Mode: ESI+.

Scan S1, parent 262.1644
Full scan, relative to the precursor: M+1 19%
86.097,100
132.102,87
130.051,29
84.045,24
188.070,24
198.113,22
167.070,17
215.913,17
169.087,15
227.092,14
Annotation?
C12H24NO5+; most likely C12H23NO5 as [M+H]+. No structure assigned. Estimated probability 0.94. Retention 354 s. CE 30.
Candidates for C12H23NO5 [M+H]+, with the chance of each: CC(C)CC(NC(=O)C(O)C(C)(C)CO)C(=O)O 0.13 | CCC(C)C(NC(=O)C(O)C(C)(C)CO)C(=O)O (in silico) 0.04 | something else 0.83

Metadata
Source: Homo sapiens
MS platform: Agilent 6545 QTOF
This injection: extract: 80% methanol; strain: MDA-MB-231; genotype: KDM2B knockdown (shKDM2B); material: breast cancer cells; chromatography: Reversed phase; Agilent InfityLab Poroshell 120 SB-C18 (100 x 2.1mm, 2.7um)
Data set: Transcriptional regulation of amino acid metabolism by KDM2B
